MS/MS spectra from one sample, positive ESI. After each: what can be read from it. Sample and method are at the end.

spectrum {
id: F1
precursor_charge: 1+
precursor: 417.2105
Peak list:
417.2079, 2179
302.1497, 4534 C16H20N3O3+ (C5H9NO2 lost)
274.1554, 1138 C15H20N3O2+ (C6H9NO3 lost)
263.1391, 936 C14H19N2O3+ (C7H10N2O2 lost)
255.0641, 853
201.1233, 807 C9H17N2O3+
189.1232, 751 C8H17N2O3+
155.0817, 10000 C7H11N2O2+
133.0862, 427
127.0867, 8843 C6H11N2O+
123.0419, 1209 C5H5N3O+•
120.0808, 4038 C8H10N+
116.0711, 2181 C5H10NO2+
89.0598, 827
86.0966, 3462 C5H12N+
}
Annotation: Ion C21H29N4O5+, likely [M+H]+ of C21H28N4O5; structure open. Class: Polypeptides. Confidence 0.96. Retention time: 2.3 min.
Candidates for C21H28N4O5 [M+H]+, with the chance of each: NCC(=O)N1CCCC1C(=O)NC(Cc1ccccc1)C(=O)N1CCCC1C(=O)O (in silico), p=0.21 | other, p=0.79

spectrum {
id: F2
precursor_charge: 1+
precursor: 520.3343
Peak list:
503.3063, 1527 C22H47O12+ (NH3 lost)
177.1123, 2174 C8H17O4+ from *CCOCCOCCOCCO
133.0860, 7402 C6H13O3+ from *CCOCCOCCO
89.0599, 10000 C4H9O2+ from *CCOCCO
87.0442, 981 C4H7O2+
}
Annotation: Putatively undecaethylene glycol (C22H46O12, [M+NH4]+): OCCOCCOCCOCCOCCOCCOCCOCCOCCOCCOCCO. (Organic oxygen compounds > Organooxygen compounds). Retention time: 2.3 min.

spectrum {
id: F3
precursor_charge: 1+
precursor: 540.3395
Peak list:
540.3420, 4622 C26H46N5O7+ (precursor)
427.2555, 10000 C20H35N4O6+ (C6H11NO lost)
421.2796, 1205 C22H37N4O4+ (C4H9NO3 lost)
393.2870, 919 C21H37N4O3+ (C5H9NO4 lost)
330.2025, 3345 C15H28N3O5+
314.1709, 540 C14H24N3O5+
312.1913, 1034 C15H26N3O4+
308.1961, 1759 C16H26N3O3+
225.1598, 1536 C12H21N2O2+
215.1392, 546 C10H19N2O3+
211.1444, 7983 C11H19N2O2+
195.1128, 589 C10H15N2O2+
183.1493, 6631 C10H19N2O+
169.1337, 1451 C9H17N2O+
155.0816, 573 C7H11N2O2+
126.0553, 1813 C6H8NO2+
98.0601, 1526 C5H8NO+
86.0966, 5122 C5H12N+
}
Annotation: Ion C26H46N5O7+, likely [M+H]+ of C26H45N5O7; structure open. Confidence 0.98. Retention time: 2.3 min.
Candidates for C26H45N5O7 [M+H]+, with the chance of each: CCC(C)C(N)C(=O)N1CCCC1C(=O)N1CCCC1C(=O)NC(CC(C)C)C(=O)NC(C(=O)O)C(C)O, p=0.46 | CCC(C)C(N)C(=O)N1CCCC1C(=O)N1CCCC1C(=O)NC(C(=O)NC(C(=O)O)C(C)O)C(C)CC (in silico), p=0.04 | CC(C)CC(N)C(=O)N1CCCC1C(=O)N1CCCC1C(=O)NC(CC(C)C)C(=O)NC(C(=O)O)C(C)O (in silico), p=0.03 | other, p=0.47

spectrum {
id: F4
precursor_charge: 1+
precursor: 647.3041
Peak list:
445.2079, 433
282.1445, 687 C13H20N3O4+
211.1076, 1025 C10H15N2O3+
203.1027, 10000 C8H15N2O4+
136.0758, 8428 C8H10NO+
110.0715, 613 C5H8N3+
}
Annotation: Ion C30H43N6O10+, likely [M+H]+ of C30H42N6O10; structure open. Confidence 0.96. Retention time: 2.4 min.

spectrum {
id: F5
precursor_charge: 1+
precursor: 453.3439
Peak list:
453.3436, 10000 C24H45N4O4+ (precursor)
435.3330, 6025 C24H43N4O3+ (H2O lost)
340.2604, 439 C18H34N3O3+ (C6H11NO lost)
322.2489, 3108 C18H32N3O2+ (C6H13NO2 lost)
228.1594, 652 C12H22NO3+
227.1757, 498 C12H23N2O2+
226.1914, 996 C12H24N3O+
213.1236, 539 C10H17N2O3+
209.1651, 3159 C12H21N2O+
114.0914, 1914 C6H12NO+
113.1073, 480 C6H13N2+
96.0805, 801 C6H10N+
}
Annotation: Ion formula C24H45N4O4+; adduct and structure open. Class: Lactams. Confidence 0.99. Retention time: 2.4 min.

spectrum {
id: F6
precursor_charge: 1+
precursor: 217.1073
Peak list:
217.1073, 8369 C10H17O5+ (precursor)
199.0966, 1115 C10H15O4+ (H2O lost)
173.0810, 10000 C8H13O4+ (C2H4O lost)
155.0704, 9731 C8H11O3+ (C2H6O2 lost)
129.0547, 1906 C6H9O3+ (C4H8O2 lost)
127.0755, 457 C7H11O2+ (C3H6O3 lost)
111.0441, 6216 C6H7O2+ (C4H10O3 lost)
101.0598, 1438 C5H9O2+ (C5H8O3 lost)
89.0598, 1122 C4H9O2+ (C6H8O3 lost)
83.0493, 1556 C5H7O+ (C5H10O4 lost)
}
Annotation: Ion formula C10H17O5+; adduct and structure open. Confidence 0.99. Retention time: 2.4 min.

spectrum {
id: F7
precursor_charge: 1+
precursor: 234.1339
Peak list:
217.1075, 10000 C10H17O5+ (NH3 lost)
199.0965, 612 C10H15O4+ (H2O + NH3 lost)
173.0811, 4207 C8H13O4+ (C2H7NO lost)
155.0704, 2510 C8H11O3+ (C2H9NO2 lost)
129.0546, 512 C6H9O3+ (C4H11NO2 lost)
111.0442, 1765 C6H7O2+ (C4H13NO3 lost)
}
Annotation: Ion formula C10H20NO5+; adduct and structure open. Confidence 1.00. Retention time: 2.4 min.

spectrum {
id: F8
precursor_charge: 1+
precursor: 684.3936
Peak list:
455.2870, 982
427.2923, 699
356.2185, 3169
329.1815, 472
243.1340, 7378 C11H19N2O4+
230.1138, 10000 C9H16N3O4+
215.1393, 2744 C10H19N2O3+
213.0872, 1003 C9H13N2O4+
185.1649, 603 C10H21N2O+
133.0609, 634 C4H9N2O3+
86.0966, 3684 C5H12N+
}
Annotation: Ion C31H54N7O10+, likely [M+H]+ of C31H53N7O10; structure open. Class: Carboxylic acids and derivatives. Confidence 0.97. Retention time: 2.4 min.

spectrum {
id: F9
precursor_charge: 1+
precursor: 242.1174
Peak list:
242.1181, 9590 C15H16NO2+ (precursor)
225.1127, 2152
224.1283, 1949
224.1076, 2069 C15H14NO+ (H2O lost)
206.1177, 1680
198.1279, 429 C14H16N+ (CO2 lost)
196.1124, 10000 C14H14N+ (CH2O2 lost)
189.0905, 580 C12H13O2+ (C3H3N lost)
182.0968, 8604 C13H12N+ (C2H4O2 lost)
181.0884, 527
178.1221, 659
168.0812, 5776 C12H10N+ (C3H6O2 lost)
167.0733, 1170 C12H9N+•
161.0967, 545 C11H13O+ (C4H3NO lost)
159.9697, 522
130.0652, 654 C9H8N+ (C6H8O2 lost)
129.0552, 579
116.0706, 505 C5H10NO2+ (C10H6 lost)
114.0915, 6719
111.0441, 1644 C6H7O2+ (C9H9N lost)
101.0600, 1901 C5H9O2+ (C10H7N lost)
86.0966, 1366
}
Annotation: Ion formula C15H16NO2+; adduct and structure open. Confidence 0.98. Retention time: 2.4 min.

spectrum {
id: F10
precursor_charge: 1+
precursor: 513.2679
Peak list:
513.2688, 10000 C25H38N4NaO6+ (precursor)
400.1848, 4172 C19H27N3NaO5+ (C6H11NO lost)
303.1311, 1904
251.1372, 205 C11H20N2NaO3+
204.0638, 272 C9H11NNaO3+
158.0579, 278 C8H9NNaO+
138.0527, 841 C5H9NNaO2+
}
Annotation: Ion C25H38N4NaO6+, likely [M+Na]+ of C25H38N4O6; structure open. Confidence 1.00. Retention time: 2.4 min.
Candidates for C25H38N4O6 [M+Na]+, with the chance of each: tyrosyl-l-valyl-l-prolyl-l-leucine, CC(C)CC(NC(=O)C1CCCN1C(=O)C(NC(=O)C(N)Cc1ccc(O)cc1)C(C)C)C(=O)O, p=0.20 | CCC(C)C(NC(=O)C1CCCN1C(=O)C(NC(=O)C(N)Cc1ccc(O)cc1)C(C)C)C(=O)O (in silico), p=0.03 | other, p=0.77

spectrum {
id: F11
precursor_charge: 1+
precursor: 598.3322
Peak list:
598.3332, 10000 C28H45N7NaO6+ (precursor)
570.3384, 102 C27H45N7NaO5+ (CO lost)
554.3454, 81 C27H45N7NaO4+ (CO2 lost)
501.2801, 1965
483.2683, 85 C23H36N6NaO4+ (C5H9NO2 lost)
461.2750, 92
455.2745, 1243 C22H36N6NaO3+ (C6H9NO3 lost)
388.1960, 1190
387.2117, 182 C17H28N6NaO3+
364.2208, 99
348.1902, 257
291.1429, 361 C12H20N4NaO3+
251.1369, 195 C11H20N2NaO3+
245.1375, 152
210.1489, 149 C12H20NO2+
138.0525, 138
132.0532, 200 C5H7N3Na+
}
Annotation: Ion C28H45N7NaO6+, likely [M+Na]+ of C28H45N7O6; structure open. Class: Polypeptides. Confidence 1.00. Retention time: 2.4 min.
Candidates for C28H45N7O6 [M+Na]+, with the chance of each: CC(C)CC(NC(=O)C1CCCN1C(=O)C(CC(C)C)NC(=O)C(N)Cc1cnc[nH]1)C(=O)N1CCCC1C(=O)O, p=0.30 | CCC(C)C(NC(=O)C1CCCN1C(=O)C(NC(=O)C(N)Cc1cnc[nH]1)C(C)CC)C(=O)N1CCCC1C(=O)O (in silico), p=0.04 | other, p=0.66

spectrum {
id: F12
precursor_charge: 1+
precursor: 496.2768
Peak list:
379.1980, 1907 C18H27N4O5+ (C5H11NO2 lost)
351.2032, 10000 C17H27N4O4+ (C6H11NO3 lost)
328.2227, 518 C16H30N3O4+ (C7H8N2O3 lost)
266.1135, 5464 C12H16N3O4+
238.1187, 554 C11H16N3O3+
211.1444, 555 C11H19N2O2+
183.1494, 6074 C10H19N2O+
183.0766, 1077 C8H11N2O3+
}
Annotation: Ion C23H38N5O7+, likely [M+H]+ of C23H37N5O7; structure open. Class: Polypeptides. Confidence 0.98. Retention time: 2.4 min.
Candidates for C23H37N5O7 [M+H]+, with the chance of each: CCC(C)C(NC(=O)C1CCCN1C(=O)CNC(=O)C1CCC(=O)N1)C(=O)NC(C(=O)O)C(C)C (in silico), p=0.15 | CC(C)CC(NC(=O)C1CCCN1C(=O)CNC(=O)C1CCC(=O)N1)C(=O)NC(C(=O)O)C(C)C (in silico), p=0.04 | other, p=0.81

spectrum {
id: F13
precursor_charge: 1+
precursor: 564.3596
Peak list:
547.3320, 977 C24H51O13+ (NH3 lost)
221.1386, 487 C10H21O5+ from *CCOCCOCCOCCOCCO
177.1124, 1825 C8H17O4+ from *CCOCCOCCOCCO
133.0861, 7378 C6H13O3+ from *CCOCCOCCO
131.0705, 482 C6H11O3+
89.0599, 10000 C4H9O2+ from *CCOCCO
87.0443, 1156 C4H7O2+
}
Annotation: Putatively dodecaethylene glycol (C24H50O13, [M+NH4]+): C(COCCOCCOCCOCCOCCOCCOCCO)OCCOCCOCCOCCO. Compound class: Organic oxygen compounds > Organooxygen compounds. Retention time: 2.4 min.

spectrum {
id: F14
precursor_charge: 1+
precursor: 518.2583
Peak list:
518.2577, 10000 C23H37N5NaO7+ (precursor)
419.1906, 5093 C18H28N4NaO6+ (C5H9NO lost)
373.1850, 1208 C17H26N4NaO4+ (C6H11NO3 lost)
306.1058, 3679
147.1131, 220 C6H15N2O2+
133.0860, 204 C6H13O3+
86.0966, 319 C5H12N+
}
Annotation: Ion C23H37N5NaO7+, likely [M+Na]+ of C23H37N5O7; structure open. Confidence 0.98. Retention time: 2.4 min.
Candidates for C23H37N5O7 [M+Na]+, with the chance of each: CCC(C)C(NC(=O)C1CCCN1C(=O)CNC(=O)C1CCC(=O)N1)C(=O)NC(C(=O)O)C(C)C (in silico), p=0.15 | CC(C)CC(NC(=O)C1CCCN1C(=O)CNC(=O)C1CCC(=O)N1)C(=O)NC(C(=O)O)C(C)C (in silico), p=0.07 | other, p=0.78

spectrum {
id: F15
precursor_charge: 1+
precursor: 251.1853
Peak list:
251.1857, 2148 C12H27O5+ (precursor)
175.1331, 1333 C9H19O3+ (C3H8O2 lost)
117.0911, 10000 C6H13O2+ (C6H14O3 lost)
99.0805, 577 C6H11O+ (C6H16O4 lost)
}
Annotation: Ion C12H27O5+, likely [M+H]+ of C12H26O5; structure open. Class: Organooxygen compounds. Confidence 1.00. Retention time: 2.4 min.
Candidates for C12H26O5 [M+H]+, with the chance of each: CC(O)COCC(C)OC(C)COCC(C)O, p=0.29 | Tetrapropylene glycol, CC(O)COC(C)COC(C)COC(C)CO, p=0.18 | CC(O)COC(C)COCC(C)OCC(C)O, p=0.17 | 1-[2-[2-(2-hydroxypropoxy)propoxy]propoxy]propan-2-ol, CC(O)COCC(C)OCC(C)OCC(C)O, p=0.09 | 3-[3-[3-(3-hydroxypropoxy)propoxy]propoxy]propan-1-ol, OCCCOCCCOCCCOCCCO, p=0.09 | other, p=0.18

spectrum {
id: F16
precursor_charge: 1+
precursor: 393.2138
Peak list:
223.1081, 4272 C11H15N2O3+ (C8H14N2O2 lost)
200.1393, 593 C9H18N3O2+ (C10H11NO3 lost)
171.1131, 619 C8H15N2O2+
143.1181, 3010 C7H15N2O+
120.0809, 10000 C8H10N+
86.0967, 1671 C5H12N+
}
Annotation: Ion C19H29N4O5+, likely [M+H]+ of C19H28N4O5; structure open. Confidence 1.00. Retention time: 2.4 min.

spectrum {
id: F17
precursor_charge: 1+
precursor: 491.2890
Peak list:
344.1820, 426 C15H26N3O6+ (C10H13N lost)
235.1443, 1047 C13H19N2O2+
229.1549, 10000 C11H21N2O3+
136.0758, 1843 C8H10NO+
}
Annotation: Ion C25H39N4O6+, likely [M+H]+ of C25H38N4O6; structure open. Class: Carboxylic acids and derivatives. Confidence 0.95. Retention time: 2.4 min.
Candidates for C25H38N4O6 [M+H]+, with the chance of each: tyrosyl-l-valyl-l-prolyl-l-leucine, CC(C)CC(NC(=O)C1CCCN1C(=O)C(NC(=O)C(N)Cc1ccc(O)cc1)C(C)C)C(=O)O, p=0.46 | CCC(C)C(NC(=O)C1CCCN1C(=O)C(NC(=O)C(N)Cc1ccc(O)cc1)C(C)C)C(=O)O (in silico), p=0.09 | other, p=0.45

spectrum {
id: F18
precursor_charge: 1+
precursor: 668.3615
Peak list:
440.2514, 4968
309.1442, 565 C15H21N2O5+
229.1550, 10000 C11H21N2O3+
212.1032, 5894 C9H14N3O3+
201.1234, 730 C9H17N2O3+
195.0765, 868 C9H11N2O3+
184.1083, 1077 C8H14N3O2+
167.0818, 1071 C8H11N2O2+
}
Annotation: Ion C30H50N7O10+, likely [M+H]+ of C30H49N7O10; structure open. Class: Peptidomimetics. Confidence 0.99. Retention time: 2.5 min.

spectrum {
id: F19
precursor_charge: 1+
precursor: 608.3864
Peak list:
591.3609, 790
177.1125, 1968 C8H17O4+
133.0861, 7310 C6H13O3+
131.0705, 529
89.0599, 10000 C4H9O2+
87.0443, 1340 C4H7O2+
}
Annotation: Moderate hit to HO-PEG13-OH, C(COCCOCCOCCOCCOCCOCCOCCOCCOCCOCCO)OCCOCCO; C26H54O14 as [M+NH4]+. The formula is firmer than the structure. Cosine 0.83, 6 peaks. Retention time: 2.5 min.

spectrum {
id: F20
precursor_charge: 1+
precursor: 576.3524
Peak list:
463.2344, 1531
461.2888, 1954
459.2605, 850 C24H35N4O5+ (C4H11N3O lost)
360.1930, 1666 C19H26N3O4+
326.2073, 5444 C16H28N3O4+
296.1970, 1190 C15H26N3O3+
261.1234, 2756 C14H17N2O3+
251.1504, 10000 C12H19N4O2+
233.1291, 1726 C13H17N2O2+
229.1555, 611 C11H21N2O3+
223.1557, 7925 C11H19N4O+
211.1443, 9722 C11H19N2O2+
206.1294, 737 C11H16N3O+
197.1285, 2034 C10H17N2O2+
183.1493, 7197 C10H19N2O+
178.1340, 2734 C10H16N3+
169.1339, 1873 C9H17N2O+
138.0665, 1360 C6H8N3O+
136.0762, 1710 C8H10NO+
116.0707, 2737 C5H10NO2+
110.0714, 7603 C5H8N3+
86.0966, 1392 C5H12N+
}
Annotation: Ion C28H46N7O6+, likely [M+H]+ of C28H45N7O6; structure open. Confidence 0.96. Retention time: 2.5 min.
Candidates for C28H45N7O6 [M+H]+, with the chance of each: CC(C)CC(NC(=O)C1CCCN1C(=O)C(CC(C)C)NC(=O)C(N)Cc1cnc[nH]1)C(=O)N1CCCC1C(=O)O, p=0.30 | CC(C)CC(N)C(=O)NC(Cc1cnc[nH]1)C(=O)N1CCCC1C(=O)NC(CC(C)C)C(=O)N1CCCC1C(=O)O (in silico), p=0.04 | other, p=0.66

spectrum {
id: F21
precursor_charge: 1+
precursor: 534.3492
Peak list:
517.3230, 653 C23H49O12+ (NH3 lost)
177.1123, 2151 C8H17O4+
133.0860, 7402 C6H13O3+
131.0704, 493 C6H11O3+
89.0599, 10000 C4H9O2+
87.0442, 1271 C4H7O2+
}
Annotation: Level 3: related to the [M+NH4]+ ion of undecaethylene glycol, OCCOCCOCCOCCOCCOCCOCCOCCOCCOCCOCCO, with +CH2 (+14.0157 Da). 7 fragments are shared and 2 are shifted. Likely C23H48O12, observed as [M+NH4]+. Likely change: one more CH2 (methylated form or homolog). The link is tentative. Retention time: 2.5 min.

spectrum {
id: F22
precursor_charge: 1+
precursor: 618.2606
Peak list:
503.1967, 834 C24H31N4O6S+ (C5H9NO2 lost)
475.2011, 2119 C23H31N4O5S+ (C6H9NO3 lost)
360.1922, 1432
356.1271, 1016 C15H22N3O5S+
293.1604, 676
265.1662, 453 C13H21N4O2+
259.0748, 2188
245.1285, 2294 C14H17N2O2+
217.1338, 10000 C13H17N2O+
211.1442, 512 C11H19N2O2+
195.0764, 1106 C9H11N2O3+
183.1496, 461 C10H19N2O+
167.0816, 1478 C8H11N2O2+
152.0820, 704 C7H10N3O+
116.0707, 944 C5H10NO2+
}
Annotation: Ion C29H40N5O8S+, likely [M+H]+ of C29H39N5O8S; structure open. Confidence 0.94. Retention time: 2.5 min.
Candidates for C29H39N5O8S [M+H]+, with the chance of each: CS(=O)CCC(NC(=O)C1CCC(=O)N1)C(=O)N1CCCC1C(=O)NC(Cc1ccccc1)C(=O)N1CCCC1C(=O)O (in silico), p=0.12 | other, p=0.88

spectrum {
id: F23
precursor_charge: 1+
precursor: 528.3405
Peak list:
328.2230, 1151 C16H30N3O4+
215.1395, 10000 C10H19N2O3+
201.1236, 2456 C9H17N2O3+
173.1287, 2993 C8H17N2O2+
86.0967, 1753 C5H12N+
}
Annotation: Ion C25H46N5O7+, likely [M+H]+ of C25H45N5O7; structure open. Class: Polypeptides. Confidence 0.99. Retention time: 2.5 min.

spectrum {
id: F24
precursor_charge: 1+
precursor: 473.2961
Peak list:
473.2916, 591 C22H41N4O7+ (precursor)
356.2194, 931
263.1505, 1731 C15H21NO3+•
243.1342, 6689 C11H19N2O4+
235.1548, 846
231.1705, 3970 C11H23N2O3+
215.1395, 4055 C10H19N2O3+
197.1283, 415 C10H17N2O2+
183.1495, 427 C10H19N2O+
122.0715, 729 C6H8N3+
118.0862, 507 C5H12NO2+
102.0553, 458 C4H8NO2+
86.0966, 10000 C5H12N+
}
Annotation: Ion C22H41N4O7+, likely [M+H]+ of C22H40N4O7; structure open. Confidence 0.99. Retention time: 2.5 min.

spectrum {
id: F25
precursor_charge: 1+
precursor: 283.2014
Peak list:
283.2016, 1409 C15H27N2O3+ (precursor)
186.1491, 10000 C10H20NO2+ (C5H7NO lost)
140.1435, 1357 C9H18N+ (C6H9NO3 lost)
}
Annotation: Ion formula probably C15H27N2O3+. Confidence 0.57. Retention time: 2.5 min.

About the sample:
Source: Amycolatopsis
MS platform: Q-Exactive
Study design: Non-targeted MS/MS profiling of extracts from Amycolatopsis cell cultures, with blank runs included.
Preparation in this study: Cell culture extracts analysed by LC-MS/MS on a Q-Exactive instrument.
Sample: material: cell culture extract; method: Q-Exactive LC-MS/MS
Title: Amycolatopsis Extracts
Keywords: Amycolatopsis, LC-MS/MS, extracts
